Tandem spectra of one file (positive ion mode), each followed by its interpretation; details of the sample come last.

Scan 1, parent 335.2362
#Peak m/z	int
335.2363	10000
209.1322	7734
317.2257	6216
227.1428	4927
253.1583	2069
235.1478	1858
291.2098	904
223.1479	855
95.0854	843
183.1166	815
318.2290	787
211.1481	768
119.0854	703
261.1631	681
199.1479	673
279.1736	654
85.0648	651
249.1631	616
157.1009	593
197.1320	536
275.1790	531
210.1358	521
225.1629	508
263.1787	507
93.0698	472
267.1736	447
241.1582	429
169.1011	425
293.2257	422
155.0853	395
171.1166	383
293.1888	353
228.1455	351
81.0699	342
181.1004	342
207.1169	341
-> Tentative composition C24H31O+. (p = 0.85). RT = 4.6 min.
Assigned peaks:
81.0699 C6H9+
85.0648 C5H9O+
93.0698 C7H9+
95.0854 C7H11+
119.0854 C9H11+
155.0853 C12H11+ (loss of C12H20O)
157.1009 C12H13+ (loss of C12H18O)
169.1011 C13H13+ (loss of C11H18O)
171.1166 C13H15+ (loss of C11H16O)
181.1004 C14H13+ (loss of C10H18O)
183.1166 C14H15+ (loss of C10H16O)
197.1320 C15H17+ (loss of C9H14O)
199.1479 C15H19+ (loss of C9H12O)
207.1169 C16H15+ (loss of C8H16O)
209.1322 C16H17+ (loss of C8H14O)
211.1481 C16H19+ (loss of C8H12O)
223.1479 C17H19+ (loss of C7H12O)
225.1629 C17H21+ (loss of C7H10O)
227.1428 C16H19O+ (loss of C8H12)
235.1478 C18H19+ (loss of C6H12O)
241.1582 C17H21O+ (loss of C7H10)
249.1631 C19H21+ (loss of C5H10O)
253.1583 C18H21O+ (loss of C6H10)
261.1631 C20H21+ (loss of C4H10O)
263.1787 C20H23+ (loss of C4H8O)
267.1736 C19H23O+ (loss of C5H8)
275.1790 C21H23+ (loss of C3H8O)
279.1736 C20H23O+ (loss of C4H8)
291.2098 C22H27+ (loss of C2H4O)
293.1888 C21H25O+ (loss of C3H6)
293.2257 C22H29+ (loss of C2H2O)
317.2257 C24H29+ (loss of H2O)
335.2363 C24H31O+ (precursor)

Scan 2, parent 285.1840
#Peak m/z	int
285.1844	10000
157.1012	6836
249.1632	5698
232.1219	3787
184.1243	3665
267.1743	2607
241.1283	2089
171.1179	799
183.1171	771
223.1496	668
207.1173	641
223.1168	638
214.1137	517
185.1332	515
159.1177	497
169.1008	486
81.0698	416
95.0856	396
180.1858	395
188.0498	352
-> Ion formula C19H25O2+; adduct and structure open. (p = 0.97). RT = 4.6 min.
Assigned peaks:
81.0698 C6H9+
95.0856 C7H11+ (loss of C12H14O2)
157.1012 C12H13+ (loss of C7H12O2)
169.1008 C13H13+ (loss of C6H12O2)
183.1171 C14H15+ (loss of C5H10O2)
184.1243 C14H16+•
185.1332 C14H17+ (loss of C5H8O2)
207.1173 C16H15+ (loss of C3H10O2)
249.1632 C19H21+ (loss of 2 H2O)
267.1743 C19H23O+ (loss of H2O)
285.1844 C19H25O2+ (precursor)

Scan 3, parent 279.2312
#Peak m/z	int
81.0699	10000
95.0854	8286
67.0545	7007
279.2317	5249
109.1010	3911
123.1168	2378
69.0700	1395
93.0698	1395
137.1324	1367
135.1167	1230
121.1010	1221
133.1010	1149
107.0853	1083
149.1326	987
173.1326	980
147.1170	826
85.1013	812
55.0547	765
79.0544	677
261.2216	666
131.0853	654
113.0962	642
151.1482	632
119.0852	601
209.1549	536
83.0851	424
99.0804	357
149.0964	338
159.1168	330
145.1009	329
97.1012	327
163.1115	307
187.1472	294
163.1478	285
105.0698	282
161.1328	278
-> Ion formula C18H31O2+; adduct and structure open. Class: Fatty Acyls. (p = 1.00). RT = 4.6 min.
Assigned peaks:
55.0547 C4H7+
67.0545 C5H7+
69.0700 C5H9+
79.0544 C6H7+
81.0699 C6H9+ (loss of C12H22O2)
83.0851 C6H11+ (loss of C12H20O2)
85.1013 C6H13+ (loss of C12H18O2)
93.0698 C7H9+ (loss of C11H22O2)
95.0854 C7H11+ (loss of C11H20O2)
107.0853 C8H11+ (loss of C10H20O2)
109.1010 C8H13+ (loss of C10H18O2)
113.0962 C7H13O+ (loss of C11H18O)
119.0852 C9H11+ (loss of C9H20O2)
121.1010 C9H13+ (loss of C9H18O2)
123.1168 C9H15+ (loss of C9H16O2)
131.0853 C10H11+ (loss of C8H20O2)
133.1010 C10H13+ (loss of C8H18O2)
135.1167 C10H15+ (loss of C8H16O2)
137.1324 C10H17+ (loss of C8H14O2)
147.1170 C11H15+ (loss of C7H16O2)
149.1326 C11H17+ (loss of C7H14O2)
151.1482 C11H19+ (loss of C7H12O2)
261.2216 C18H29O+ (loss of H2O)
279.2317 C18H31O2+ (precursor)

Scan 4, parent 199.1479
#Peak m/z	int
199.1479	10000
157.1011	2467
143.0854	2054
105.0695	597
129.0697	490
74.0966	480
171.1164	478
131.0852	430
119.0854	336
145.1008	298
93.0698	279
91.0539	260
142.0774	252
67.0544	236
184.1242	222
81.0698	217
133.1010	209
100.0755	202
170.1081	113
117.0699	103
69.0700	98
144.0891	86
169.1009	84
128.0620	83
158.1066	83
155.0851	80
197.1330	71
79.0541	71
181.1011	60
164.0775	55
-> Ion formula C15H19+; adduct and structure open. (p = 1.00). RT = 4.7 min.
Assigned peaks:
67.0544 C5H7+ (loss of C10H12)
81.0698 C6H9+ (loss of C9H10)
91.0539 C7H7+ (loss of C8H12)
93.0698 C7H9+ (loss of C8H10)
105.0695 C8H9+ (loss of C7H10)
117.0699 C9H9+ (loss of C6H10)
119.0854 C9H11+ (loss of C6H8)
129.0697 C10H9+ (loss of C5H10)
131.0852 C10H11+ (loss of C5H8)
133.1010 C10H13+ (loss of C5H6)
142.0774 C11H10+•
143.0854 C11H11+ (loss of C4H8)
145.1008 C11H13+ (loss of C4H6)
157.1011 C12H13+ (loss of C3H6)
171.1164 C13H15+ (loss of C2H4)
199.1479 C15H19+ (precursor)

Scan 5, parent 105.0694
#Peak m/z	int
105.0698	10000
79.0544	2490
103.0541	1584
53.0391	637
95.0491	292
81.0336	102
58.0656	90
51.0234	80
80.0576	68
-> Ion formula C8H9+; adduct and structure open. May be an in-source fragment. (p = 1.00). RT = 4.7 min.
Assigned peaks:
53.0391 C4H5+ (loss of C4H4)
79.0544 C6H7+ (loss of C2H2)
105.0698 C8H9+ (precursor)

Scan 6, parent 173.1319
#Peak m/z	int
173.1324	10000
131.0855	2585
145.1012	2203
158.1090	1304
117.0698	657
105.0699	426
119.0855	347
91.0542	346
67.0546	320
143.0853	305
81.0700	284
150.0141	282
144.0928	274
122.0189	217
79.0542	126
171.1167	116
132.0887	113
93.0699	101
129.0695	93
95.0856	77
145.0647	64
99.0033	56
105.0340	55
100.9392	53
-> Ion formula C13H17+; adduct and structure open. (p = 1.00). RT = 4.7 min.
Assigned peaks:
67.0546 C5H7+ (loss of C8H10)
79.0542 C6H7+ (loss of C7H10)
81.0700 C6H9+ (loss of C7H8)
91.0542 C7H7+ (loss of C6H10)
105.0699 C8H9+ (loss of C5H8)
117.0698 C9H9+ (loss of C4H8)
119.0855 C9H11+ (loss of C4H6)
131.0855 C10H11+ (loss of C3H6)
143.0853 C11H11+ (loss of C2H6)
144.0928 C11H12+•
145.1012 C11H13+ (loss of C2H4)
158.1090 C12H14+•
173.1324 C13H17+ (precursor)

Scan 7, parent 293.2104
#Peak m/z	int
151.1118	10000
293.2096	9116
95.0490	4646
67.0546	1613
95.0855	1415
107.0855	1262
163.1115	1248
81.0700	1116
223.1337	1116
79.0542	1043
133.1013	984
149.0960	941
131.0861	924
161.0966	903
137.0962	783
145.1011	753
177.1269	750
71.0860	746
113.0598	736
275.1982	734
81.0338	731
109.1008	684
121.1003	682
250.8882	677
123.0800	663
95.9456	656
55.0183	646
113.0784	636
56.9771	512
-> Ion formula C18H29O3+; adduct and structure open. (p = 1.00). RT = 4.7 min.
Assigned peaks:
55.0183 C3H3O+
67.0546 C5H7+
71.0860 C5H11+
79.0542 C6H7+
81.0338 C5H5O+
81.0700 C6H9+
95.0490 C6H7O+ (loss of C12H22O2)
95.0855 C7H11+ (loss of C11H18O3)
107.0855 C8H11+ (loss of C10H18O3)
109.1008 C8H13+ (loss of C10H16O3)
113.0598 C6H9O2+ (loss of C12H20O)
121.1003 C9H13+ (loss of C9H16O3)
123.0800 C8H11O+ (loss of C10H18O2)
131.0861 C10H11+ (loss of C8H18O3)
133.1013 C10H13+ (loss of C8H16O3)
137.0962 C9H13O+ (loss of C9H16O2)
145.1011 C11H13+ (loss of C7H16O3)
149.0960 C10H13O+ (loss of C8H16O2)
151.1118 C10H15O+ (loss of C8H14O2)
161.0966 C11H13O+ (loss of C7H16O2)
163.1115 C11H15O+ (loss of C7H14O2)
177.1269 C12H17O+ (loss of C6H12O2)
293.2096 C18H29O3+ (precursor)

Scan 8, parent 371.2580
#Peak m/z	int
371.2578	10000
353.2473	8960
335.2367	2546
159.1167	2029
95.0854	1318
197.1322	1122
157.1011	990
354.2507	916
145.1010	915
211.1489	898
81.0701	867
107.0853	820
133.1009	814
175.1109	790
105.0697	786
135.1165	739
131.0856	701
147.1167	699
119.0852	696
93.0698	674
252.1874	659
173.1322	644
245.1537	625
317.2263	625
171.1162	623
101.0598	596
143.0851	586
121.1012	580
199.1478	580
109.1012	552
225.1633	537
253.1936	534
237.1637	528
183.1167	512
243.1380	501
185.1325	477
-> Ion formula C24H35O3+; adduct and structure open. Class: Steroids and steroid derivatives. (p = 1.00). RT = 4.8 min.
Assigned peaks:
81.0701 C6H9+
93.0698 C7H9+
95.0854 C7H11+
101.0598 C5H9O2+
105.0697 C8H9+
107.0853 C8H11+
109.1012 C8H13+
119.0852 C9H11+
121.1012 C9H13+
131.0856 C10H11+
133.1009 C10H13+
135.1165 C10H15+
143.0851 C11H11+
145.1010 C11H13+
147.1167 C11H15+
157.1011 C12H13+
159.1167 C12H15+
171.1162 C13H15+
173.1322 C13H17+ (loss of C11H18O3)
175.1109 C12H15O+ (loss of C12H20O2)
183.1167 C14H15+ (loss of C10H20O3)
185.1325 C14H17+ (loss of C10H18O3)
197.1322 C15H17+ (loss of C9H18O3)
199.1478 C15H19+ (loss of C9H16O3)
211.1489 C16H19+ (loss of C8H16O3)
225.1633 C17H21+ (loss of C7H14O3)
237.1637 C18H21+ (loss of C6H14O3)
243.1380 C16H19O2+ (loss of C8H16O)
245.1537 C16H21O2+ (loss of C8H14O)
317.2263 C24H29+ (loss of 3 H2O)
335.2367 C24H31O+ (loss of 2 H2O)
353.2473 C24H33O2+ (loss of H2O)
371.2578 C24H35O3+ (precursor)

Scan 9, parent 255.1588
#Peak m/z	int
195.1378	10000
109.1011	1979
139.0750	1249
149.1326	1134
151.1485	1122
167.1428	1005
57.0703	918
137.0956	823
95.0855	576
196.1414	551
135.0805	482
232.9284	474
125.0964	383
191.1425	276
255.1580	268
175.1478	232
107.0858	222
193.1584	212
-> Likely formula C14H22O4 ([M+H]+, ion C14H23O4+). (p = 0.91). RT = 4.8 min.
Assigned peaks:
57.0703 C4H9+ (loss of C10H14O4)
95.0855 C7H11+ (loss of C7H12O4)
109.1011 C8H13+ (loss of C6H10O4)
135.0805 C9H11O+ (loss of C5H12O3)
137.0956 C9H13O+ (loss of C5H10O3)
139.0750 C8H11O2+ (loss of C6H12O2)
149.1326 C11H17+ (loss of C3H6O4)
151.1485 C11H19+ (loss of C3H4O4)
167.1428 C11H19O+ (loss of C3H4O3)
195.1378 C12H19O2+ (loss of C2H4O2)
255.1580 C14H23O4+ (precursor)

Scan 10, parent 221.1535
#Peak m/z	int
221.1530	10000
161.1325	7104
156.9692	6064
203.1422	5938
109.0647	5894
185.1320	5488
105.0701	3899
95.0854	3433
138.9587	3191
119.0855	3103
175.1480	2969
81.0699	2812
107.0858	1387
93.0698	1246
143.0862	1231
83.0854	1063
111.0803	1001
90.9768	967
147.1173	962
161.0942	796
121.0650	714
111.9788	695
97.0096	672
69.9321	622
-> Ion formula C14H21O2+; adduct and structure open. (p = 0.99). RT = 4.9 min.
Assigned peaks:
81.0699 C6H9+ (loss of C8H12O2)
83.0854 C6H11+ (loss of C8H10O2)
93.0698 C7H9+ (loss of C7H12O2)
95.0854 C7H11+ (loss of C7H10O2)
105.0701 C8H9+ (loss of C6H12O2)
107.0858 C8H11+ (loss of C6H10O2)
109.0647 C7H9O+ (loss of C7H12O)
111.0803 C7H11O+ (loss of C7H10O)
119.0855 C9H11+ (loss of C5H10O2)
121.0650 C8H9O+ (loss of C6H12O)
143.0862 C11H11+ (loss of C3H10O2)
147.1173 C11H15+ (loss of C3H6O2)
161.1325 C12H17+ (loss of C2H4O2)
175.1480 C13H19+ (loss of CH2O2)
185.1320 C14H17+ (loss of 2 H2O)
203.1422 C14H19O+ (loss of H2O)
221.1530 C14H21O2+ (precursor)

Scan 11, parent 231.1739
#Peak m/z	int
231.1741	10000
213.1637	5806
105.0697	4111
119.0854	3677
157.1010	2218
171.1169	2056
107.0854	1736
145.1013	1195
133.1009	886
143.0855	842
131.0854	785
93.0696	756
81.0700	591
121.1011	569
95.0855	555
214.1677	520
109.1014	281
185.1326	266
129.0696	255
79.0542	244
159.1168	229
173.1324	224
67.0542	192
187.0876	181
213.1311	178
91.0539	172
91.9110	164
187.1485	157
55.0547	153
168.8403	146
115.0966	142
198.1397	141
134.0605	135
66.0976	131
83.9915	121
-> Ion formula C16H23O+; adduct and structure open. (p = 1.00). RT = 4.9 min.
Assigned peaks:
79.0542 C6H7+ (loss of C10H16O)
81.0700 C6H9+ (loss of C10H14O)
93.0696 C7H9+ (loss of C9H14O)
95.0855 C7H11+ (loss of C9H12O)
105.0697 C8H9+ (loss of C8H14O)
107.0854 C8H11+ (loss of C8H12O)
109.1014 C8H13+ (loss of C8H10O)
119.0854 C9H11+ (loss of C7H12O)
121.1011 C9H13+ (loss of C7H10O)
129.0696 C10H9+ (loss of C6H14O)
131.0854 C10H11+ (loss of C6H12O)
133.1009 C10H13+ (loss of C6H10O)
143.0855 C11H11+ (loss of C5H12O)
145.1013 C11H13+ (loss of C5H10O)
157.1010 C12H13+ (loss of C4H10O)
171.1169 C13H15+ (loss of C3H8O)
185.1326 C14H17+ (loss of C2H6O)
213.1637 C16H21+ (loss of H2O)
231.1741 C16H23O+ (precursor)

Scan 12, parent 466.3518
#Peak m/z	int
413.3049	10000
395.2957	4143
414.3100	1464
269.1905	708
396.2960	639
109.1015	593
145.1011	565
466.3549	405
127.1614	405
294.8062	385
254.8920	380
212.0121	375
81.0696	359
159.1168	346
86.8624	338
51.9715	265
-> Likely formula C27H44O5 ([M+NH4]+, ion C27H48NO5+). Class: Steroids and steroid derivatives. (p = 0.93). RT = 4.9 min.
Structure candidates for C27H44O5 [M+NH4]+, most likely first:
7beta,12alpha-Dihydroxy-3-oxo-5beta-cholestan-26-oic acid, CC(CCCC(C)C1CCC2C3C(O)CC4CC(=O)CCC4(C)C3CC(O)C12C)C(=O)O (0.14)
none of these (0.86)
Assigned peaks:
109.1015 C8H13+
145.1011 C11H13+
395.2957 C27H39O2+ (loss of H9NO3)
413.3049 C27H41O3+ (loss of 2 H2O + NH3)
466.3549 C27H48NO5+ (precursor)

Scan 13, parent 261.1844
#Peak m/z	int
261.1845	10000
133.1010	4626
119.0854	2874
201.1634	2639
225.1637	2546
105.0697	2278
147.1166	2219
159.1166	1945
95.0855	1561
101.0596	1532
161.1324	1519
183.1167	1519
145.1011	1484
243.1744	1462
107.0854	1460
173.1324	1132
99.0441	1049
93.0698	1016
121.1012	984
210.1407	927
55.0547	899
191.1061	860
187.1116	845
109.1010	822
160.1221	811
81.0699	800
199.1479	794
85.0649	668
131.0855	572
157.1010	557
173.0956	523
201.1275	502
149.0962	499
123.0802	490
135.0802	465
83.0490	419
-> Ion formula C17H25O2+; adduct and structure open. (p = 1.00). RT = 4.9 min.
Assigned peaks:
55.0547 C4H7+
81.0699 C6H9+ (loss of C11H16O2)
83.0490 C5H7O+ (loss of C12H18O)
85.0649 C5H9O+ (loss of C12H16O)
93.0698 C7H9+ (loss of C10H16O2)
95.0855 C7H11+ (loss of C10H14O2)
99.0441 C5H7O2+ (loss of C12H18)
101.0596 C5H9O2+ (loss of C12H16)
105.0697 C8H9+ (loss of C9H16O2)
107.0854 C8H11+ (loss of C9H14O2)
109.1010 C8H13+ (loss of C9H12O2)
119.0854 C9H11+ (loss of C8H14O2)
121.1012 C9H13+ (loss of C8H12O2)
123.0802 C8H11O+ (loss of C9H14O)
131.0855 C10H11+ (loss of C7H14O2)
133.1010 C10H13+ (loss of C7H12O2)
135.0802 C9H11O+ (loss of C8H14O)
145.1011 C11H13+ (loss of C6H12O2)
147.1166 C11H15+ (loss of C6H10O2)
149.0962 C10H13O+ (loss of C7H12O)
157.1010 C12H13+ (loss of C5H12O2)
159.1166 C12H15+ (loss of C5H10O2)
161.1324 C12H17+ (loss of C5H8O2)
173.0956 C12H13O+ (loss of C5H12O)
173.1324 C13H17+ (loss of C4H8O2)
183.1167 C14H15+ (loss of C3H10O2)
187.1116 C13H15O+ (loss of C4H10O)
191.1061 C12H15O2+ (loss of C5H10)
199.1479 C15H19+ (loss of C2H6O2)
201.1275 C14H17O+ (loss of C3H8O)
201.1634 C15H21+ (loss of C2H4O2)
210.1407 C16H18+•
225.1637 C17H21+ (loss of 2 H2O)
243.1744 C17H23O+ (loss of H2O)
261.1845 C17H25O2+ (precursor)

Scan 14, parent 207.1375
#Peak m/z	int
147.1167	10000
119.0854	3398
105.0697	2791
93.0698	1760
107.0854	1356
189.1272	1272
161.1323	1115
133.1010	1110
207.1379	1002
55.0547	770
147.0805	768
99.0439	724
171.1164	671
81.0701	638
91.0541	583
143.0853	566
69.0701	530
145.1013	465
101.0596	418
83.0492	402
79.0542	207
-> Ion formula C13H19O2+; adduct and structure open. (p = 1.00). RT = 4.9 min.
Assigned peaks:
55.0547 C4H7+ (loss of C9H12O2)
69.0701 C5H9+ (loss of C8H10O2)
81.0701 C6H9+ (loss of C7H10O2)
83.0492 C5H7O+ (loss of C8H12O)
91.0541 C7H7+ (loss of C6H12O2)
93.0698 C7H9+ (loss of C6H10O2)
99.0439 C5H7O2+ (loss of C8H12)
101.0596 C5H9O2+ (loss of C8H10)
105.0697 C8H9+ (loss of C5H10O2)
107.0854 C8H11+ (loss of C5H8O2)
119.0854 C9H11+ (loss of C4H8O2)
133.1010 C10H13+ (loss of C3H6O2)
143.0853 C11H11+ (loss of C2H8O2)
145.1013 C11H13+ (loss of C2H6O2)
147.0805 C10H11O+ (loss of C3H8O)
147.1167 C11H15+ (loss of C2H4O2)
161.1323 C12H17+ (loss of CH2O2)
171.1164 C13H15+ (loss of 2 H2O)
189.1272 C13H17O+ (loss of H2O)
207.1379 C13H19O2+ (precursor)

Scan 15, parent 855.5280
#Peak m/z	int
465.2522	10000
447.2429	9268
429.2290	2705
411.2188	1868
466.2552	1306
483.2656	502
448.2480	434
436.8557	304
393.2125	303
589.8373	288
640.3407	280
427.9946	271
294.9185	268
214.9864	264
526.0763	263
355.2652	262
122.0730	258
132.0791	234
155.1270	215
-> No confident match or formula. RT = 4.9 min

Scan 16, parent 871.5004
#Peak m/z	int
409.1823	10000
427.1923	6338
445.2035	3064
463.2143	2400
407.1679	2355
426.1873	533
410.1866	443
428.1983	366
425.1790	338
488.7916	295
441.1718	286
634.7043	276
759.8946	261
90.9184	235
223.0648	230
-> Unassigned. RT = 4.9 min

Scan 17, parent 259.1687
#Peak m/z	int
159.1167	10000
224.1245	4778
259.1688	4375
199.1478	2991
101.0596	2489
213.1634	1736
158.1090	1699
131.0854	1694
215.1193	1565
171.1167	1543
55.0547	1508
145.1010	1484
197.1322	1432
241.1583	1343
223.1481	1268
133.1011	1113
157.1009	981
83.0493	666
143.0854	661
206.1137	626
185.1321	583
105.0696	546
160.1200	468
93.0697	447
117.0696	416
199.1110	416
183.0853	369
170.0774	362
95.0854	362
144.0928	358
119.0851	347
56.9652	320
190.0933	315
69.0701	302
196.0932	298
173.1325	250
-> Ion formula C17H23O2+; adduct and structure open. (p = 0.99). RT = 5.0 min.
Assigned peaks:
55.0547 C4H7+
83.0493 C5H7O+ (loss of C12H16O)
93.0697 C7H9+ (loss of C10H14O2)
101.0596 C5H9O2+ (loss of C12H14)
105.0696 C8H9+ (loss of C9H14O2)
117.0696 C9H9+ (loss of C8H14O2)
131.0854 C10H11+ (loss of C7H12O2)
133.1011 C10H13+ (loss of C7H10O2)
143.0854 C11H11+ (loss of C6H12O2)
145.1010 C11H13+ (loss of C6H10O2)
157.1009 C12H13+ (loss of C5H10O2)
158.1090 C12H14+•
159.1167 C12H15+ (loss of C5H8O2)
171.1167 C13H15+ (loss of C4H8O2)
185.1321 C14H17+ (loss of C3H6O2)
197.1322 C15H17+ (loss of C2H6O2)
199.1110 C14H15O+ (loss of C3H8O)
199.1478 C15H19+ (loss of C2H4O2)
213.1634 C16H21+ (loss of CH2O2)
223.1481 C17H19+ (loss of 2 H2O)
241.1583 C17H21O+ (loss of H2O)
259.1688 C17H23O2+ (precursor)

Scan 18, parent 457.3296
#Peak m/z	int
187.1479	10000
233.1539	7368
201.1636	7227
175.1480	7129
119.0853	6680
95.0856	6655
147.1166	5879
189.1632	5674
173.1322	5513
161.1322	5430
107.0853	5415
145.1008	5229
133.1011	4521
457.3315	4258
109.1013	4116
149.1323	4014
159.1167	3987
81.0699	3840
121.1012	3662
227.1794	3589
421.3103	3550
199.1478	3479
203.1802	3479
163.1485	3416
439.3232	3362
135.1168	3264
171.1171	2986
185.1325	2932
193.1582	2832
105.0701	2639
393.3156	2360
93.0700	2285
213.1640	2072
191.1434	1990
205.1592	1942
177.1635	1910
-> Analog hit: Platanic acid | CC(=O)C1CCC2(C(=O)O)CCC3(C)C(CCC4C5(C)CCC(O)C(C)(C)C5CCC43C)C12 | [M+H]+ | delta -2.0157 | -H2. That gives C29H44O4 ([M+H]+). Likely change: two fewer hydrogens (one more ring or double bond). The scaffold is a hypothesis. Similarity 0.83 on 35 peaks. RT = 5.0 min.
Assigned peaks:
81.0699 C6H9+
93.0700 C7H9+
95.0856 C7H11+
105.0701 C8H9+
107.0853 C8H11+
109.1013 C8H13+
119.0853 C9H11+
121.1012 C9H13+
133.1011 C10H13+
135.1168 C10H15+
145.1008 C11H13+
147.1166 C11H15+
149.1323 C11H17+
159.1167 C12H15+
161.1322 C12H17+
163.1485 C12H19+
171.1171 C13H15+
173.1322 C13H17+
175.1480 C13H19+
177.1635 C13H21+
185.1325 C14H17+
187.1479 C14H19+
189.1632 C14H21+
191.1434 C13H19O+
199.1478 C15H19+
201.1636 C15H21+
203.1802 C15H23+
205.1592 C14H21O+
213.1640 C16H21+
233.1539 C15H21O2+
393.3156 C28H41O+ (loss of CH2O2 + H2O)
421.3103 C29H41O2+ (loss of 2 H2O)
457.3315 C29H45O4+ (precursor)

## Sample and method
Source: Mus musculus
Instrument: Q Exactive
Material: stool
Latitude and longitude as deposited: 42.06 N, 87.67 W
Sleep: ad libitum
Time: necropsy
Strain: C57BL/6N
Treatment: MV
Method: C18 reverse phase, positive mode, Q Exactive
Extract: methanol-water (1:1)
Dataset: ONR Primary - Stool
Tags: sleep, GNPS, ONR, Stool, Metabolomics
